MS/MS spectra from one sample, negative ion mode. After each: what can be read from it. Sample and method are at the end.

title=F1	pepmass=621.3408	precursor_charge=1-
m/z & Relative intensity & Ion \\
621.3408 & 100 & C30H54O11P- precursor \\
187.0977 & 35 & C9H15O4- \\
125.0973 & 28 & C8H13O- \\
255.2332 & 7 & C16H31O2- \\
78.9590 & 6 & O3P- \\
365.1002 & 5 & C14H22O9P- \\
138.9803 & 4 & C2H4O5P- \\
$$$$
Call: Ion C30H54O11P-, likely [M-H]- of C30H55O11P; structure open. Likely class: Glycerophospholipids. Estimated probability 0.99.

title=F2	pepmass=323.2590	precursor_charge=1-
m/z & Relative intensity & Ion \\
323.2591 & 100 & C20H35O3- precursor \\
279.2693 & 51 & C19H35O- (CO2 lost) \\
85.0660 & 4 & C5H9O- \\
83.0502 & 2 &  \\
277.2531 & 2 &  \\
$$$$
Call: Ion C20H35O3-, likely [M-H]- of C20H36O3; structure open. Estimated probability 0.99.

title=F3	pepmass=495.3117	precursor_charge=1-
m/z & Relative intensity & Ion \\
495.3134 & 100 & C31H43O5- precursor \\
451.3214 & 18 & C30H43O3- (CO2 lost) \\
353.2850 & 11 & C25H37O- (C6H6O4 lost) \\
119.0867 & 10 & C9H11- \\
275.2382 & 8 & C19H31O- \\
407.3322 & 4 & C29H43O- (C2O4 lost) \\
$$$$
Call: Ion C31H43O5-, likely [M-H]- of C31H44O5; structure open. Estimated probability 0.98.

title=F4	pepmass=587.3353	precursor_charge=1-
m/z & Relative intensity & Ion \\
587.3362 & 100 & C30H52O9P- precursor \\
279.2330 & 50 & C18H31O2- \\
171.1028 & 41 & C9H15O3- \\
152.9959 & 33 & C3H6O5P- \\
78.9589 & 23 & O3P- \\
307.0953 & 21 & C12H20O7P- \\
415.2257 & 20 & C21H36O6P- (C9H16O3 lost) \\
433.2362 & 9 & C21H38O7P- (C9H14O2 lost) \\
325.1060 & 5 & C12H22O8P- \\
96.9696 & 3 & H2O4P- \\
$$$$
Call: Ion formula C30H52O9P-; adduct and structure open. Likely class: Glycerophospholipids. Estimated probability 1.00.

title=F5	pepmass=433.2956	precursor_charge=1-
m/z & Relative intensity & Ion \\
433.2957 & 100 & C26H41O5- precursor \\
371.2957 & 21 & C25H39O2- (CH2O3 lost) \\
152.9960 & 6 &  \\
343.3017 & 4 & C24H39O- (C2H2O4 lost) \\
353.2852 & 3 & C25H37O- (CH4O4 lost) \\
78.9589 & 1 &  \\
389.3055 & 1 & C25H41O3- (CO2 lost) \\
95.0502 & 1 &  \\
$$$$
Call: Ion formula C26H41O5-; adduct and structure open. This ion alone may not settle the call. Estimated probability 0.93.

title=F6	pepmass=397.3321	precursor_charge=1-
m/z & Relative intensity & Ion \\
397.3326 & 100 & C24H45O4- precursor \\
335.3322 & 23 & C23H43O- (CH2O3 lost) \\
379.3222 & 5 & C24H43O3- (H2O lost) \\
115.9208 & 4 &  \\
$$$$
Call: Ion formula C24H45O4-; adduct and structure open. Likely class: Fatty Acyls. Estimated probability 1.00.

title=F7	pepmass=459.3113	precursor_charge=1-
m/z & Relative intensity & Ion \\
441.3010 & 100 & C28H41O4- (H2O lost) \\
459.3113 & 62 & C28H43O5- precursor \\
442.3043 & 28 &  \\
456.3118 & 23 &  \\
449.2913 & 12 &  \\
445.2955 & 12 & C27H41O5- (CH2 lost) \\
440.3018 & 9 &  \\
457.3149 & 8 &  \\
$$$$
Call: Ion formula C28H43O5-; adduct and structure open. Estimated probability 0.95.

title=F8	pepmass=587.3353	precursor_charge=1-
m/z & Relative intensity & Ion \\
587.3356 & 100 & C30H52O9P- precursor \\
279.2331 & 52 & C18H31O2- \\
171.1028 & 44 & C9H15O3- \\
152.9960 & 37 & C3H6O5P- \\
78.9589 & 24 & O3P- \\
415.2259 & 22 & C21H36O6P- (C9H16O3 lost) \\
307.0950 & 19 & C12H20O7P- \\
$$$$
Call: Ion formula C30H52O9P-; adduct and structure open. Likely class: Glycerophospholipids. Estimated probability 1.00.

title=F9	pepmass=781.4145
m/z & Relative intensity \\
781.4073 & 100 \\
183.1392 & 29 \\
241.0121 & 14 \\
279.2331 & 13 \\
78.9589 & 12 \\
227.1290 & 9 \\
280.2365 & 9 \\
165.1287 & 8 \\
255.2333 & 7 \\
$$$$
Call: Not annotated.

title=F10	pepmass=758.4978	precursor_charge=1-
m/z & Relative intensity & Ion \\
758.5025 & 100 & C40H73NO10P- precursor \\
255.2331 & 56 & C16H31O2- \\
671.4670 & 29 & C37H68O8P- (C3H5NO2 lost) \\
152.9957 & 22 & C3H6O5P- \\
391.2258 & 21 & C19H36O6P- \\
279.2330 & 19 & C18H31O2- \\
78.9589 & 18 & O3P- \\
295.2280 & 9 & C18H31O3- \\
281.2485 & 9 & C18H33O2- \\
409.2362 & 6 & C19H38O7P- \\
415.2259 & 5 & C21H36O6P- \\
$$$$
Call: [M-H]- of PS 16:0_18:2, C40H74NO10P (rule-based lipid annotation).

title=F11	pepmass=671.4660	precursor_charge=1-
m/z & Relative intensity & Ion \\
671.4666 & 100 & C37H68O8P- precursor \\
255.2331 & 69 & C16H31O2- \\
152.9959 & 34 & C3H6O5P- \\
391.2256 & 31 & C19H36O6P- \\
78.9590 & 24 & O3P- \\
279.2329 & 24 & C18H31O2- \\
409.2360 & 12 & C19H38O7P- \\
415.2253 & 7 & C21H36O6P- \\
96.9697 & 3 & H2O4P- \\
$$$$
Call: Level 3: PA 16:0_18:2 | C37H69O8P | [M-H]-. May be an in-source fragment of F10.

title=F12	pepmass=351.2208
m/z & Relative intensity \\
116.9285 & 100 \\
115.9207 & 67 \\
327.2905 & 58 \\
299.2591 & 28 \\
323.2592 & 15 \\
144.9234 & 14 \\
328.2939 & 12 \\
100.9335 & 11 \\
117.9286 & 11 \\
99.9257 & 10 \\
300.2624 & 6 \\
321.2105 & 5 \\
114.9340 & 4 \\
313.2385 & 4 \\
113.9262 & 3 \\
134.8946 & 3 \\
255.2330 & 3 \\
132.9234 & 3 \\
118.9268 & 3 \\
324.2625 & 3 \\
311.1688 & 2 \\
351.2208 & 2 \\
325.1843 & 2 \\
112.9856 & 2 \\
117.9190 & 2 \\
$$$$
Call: Not annotated.

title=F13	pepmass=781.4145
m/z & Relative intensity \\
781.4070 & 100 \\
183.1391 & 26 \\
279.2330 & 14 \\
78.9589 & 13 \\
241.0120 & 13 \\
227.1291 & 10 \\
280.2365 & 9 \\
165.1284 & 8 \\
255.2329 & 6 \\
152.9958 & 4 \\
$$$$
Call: No confident match or formula.

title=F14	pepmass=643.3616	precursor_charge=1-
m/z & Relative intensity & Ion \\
78.9590 & 100 & O3P- \\
643.3599 & 99 & C33H56O10P- precursor \\
183.1390 & 17 & C11H19O2- \\
152.9958 & 14 & C3H6O5P- \\
96.9697 & 13 & H2O4P- \\
279.2329 & 11 & C18H31O2- \\
363.1212 & 10 & C15H24O8P- \\
165.1284 & 7 & C11H17O- \\
227.1290 & 4 & C12H19O4- \\
209.1182 & 2 &  \\
227.2013 & 2 &  \\
$$$$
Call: Ion C33H56O10P-, likely [M-H]- of C33H57O10P; structure open. Likely class: Glycerophospholipids. Estimated probability 0.94.

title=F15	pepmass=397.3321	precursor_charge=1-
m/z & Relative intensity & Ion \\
397.3326 & 100 & C24H45O4- precursor \\
335.3322 & 26 & C23H43O- (CH2O3 lost) \\
379.3220 & 7 & C24H43O3- (H2O lost) \\
$$$$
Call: Ion formula C24H45O4-; adduct and structure open. Likely class: Fatty Acyls. Estimated probability 1.00.

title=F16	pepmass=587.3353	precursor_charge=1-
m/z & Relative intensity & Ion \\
587.3359 & 100 & C30H52O9P- precursor \\
171.1029 & 62 & C9H15O3- \\
307.0952 & 34 & C12H20O7P- \\
152.9960 & 33 & C3H6O5P- \\
279.2330 & 26 & C18H31O2- \\
78.9589 & 20 & O3P- \\
325.1056 & 11 & C12H22O8P- \\
415.2259 & 7 & C21H36O6P- (C9H16O3 lost) \\
96.9697 & 3 & H2O4P- \\
433.2346 & 2 &  \\
$$$$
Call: Ion formula C30H52O9P-; adduct and structure open. Likely class: Glycerophospholipids. Estimated probability 1.00.

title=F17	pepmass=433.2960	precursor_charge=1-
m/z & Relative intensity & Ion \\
433.2960 & 100 & C26H41O5- precursor \\
371.2960 & 20 & C25H39O2- (CH2O3 lost) \\
152.9960 & 7 &  \\
343.3026 & 3 &  \\
353.2860 & 3 & C25H37O- (CH4O4 lost) \\
78.9589 & 2 &  \\
$$$$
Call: Ion formula C26H41O5-; adduct and structure open. This ion alone may not settle the call. Estimated probability 0.93.

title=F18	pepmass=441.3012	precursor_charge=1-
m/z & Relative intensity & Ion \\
397.3114 & 100 & C27H41O2- (CO2 lost) \\
87.0087 & 49 & C3H3O3- \\
85.0294 & 28 & C4H5O2- \\
353.3209 & 26 & C26H41- (C2O4 lost) \\
$$$$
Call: Ion C28H41O4-, likely [M-H]- of C28H42O4; structure open. Estimated probability 0.90.

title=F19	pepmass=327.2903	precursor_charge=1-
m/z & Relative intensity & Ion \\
327.2908 & 100 & C20H39O3- precursor \\
59.0135 & 44 & C2H3O2- \\
75.0086 & 3 & C2H3O3- \\
269.2479 & 1 &  \\
$$$$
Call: Ion formula C20H39O3-; adduct and structure open. Estimated probability 0.97.

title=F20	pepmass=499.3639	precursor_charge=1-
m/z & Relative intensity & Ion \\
125.0971 & 100 & C8H13O- \\
255.2329 & 55 & C16H31O2- \\
499.3668 & 33 & C28H51O7- precursor \\
187.0974 & 28 & C9H15O4- \\
261.1342 & 27 & C12H21O6- \\
243.1236 & 23 & C12H19O5- \\
97.0658 & 13 & C6H9O- \\
$$$$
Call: Ion formula C28H51O7-; adduct and structure open. Likely class: Glycerolipids. Estimated probability 1.00.

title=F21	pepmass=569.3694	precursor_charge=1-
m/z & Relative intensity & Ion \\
569.3696 & 100 & C31H53O9- precursor \\
255.2332 & 77 & C16H31O2- \\
169.1235 & 35 & C10H17O2- \\
151.1129 & 27 & C10H15O- \\
97.0661 & 8 & C6H9O- \\
213.1129 & 8 & C11H17O4- \\
$$$$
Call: Ion formula C31H53O9-; adduct and structure open. Estimated probability 0.94.

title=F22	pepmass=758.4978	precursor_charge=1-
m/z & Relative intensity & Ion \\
758.5016 & 100 & C40H73NO10P- precursor \\
255.2331 & 70 & C16H31O2- \\
671.4666 & 39 & C37H68O8P- (C3H5NO2 lost) \\
152.9959 & 31 & C3H6O5P- \\
391.2256 & 29 & C19H36O6P- \\
279.2329 & 25 & C18H31O2- \\
78.9590 & 23 & O3P- \\
409.2360 & 9 & C19H38O7P- \\
415.2258 & 7 & C21H36O6P- \\
281.2482 & 6 & C18H33O2- \\
$$$$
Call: Lipid: PS 16:0_18:2 (C40H74NO10P, [M-H]-). Chain lengths come from the fragments; sn-positions and double-bond positions are open.
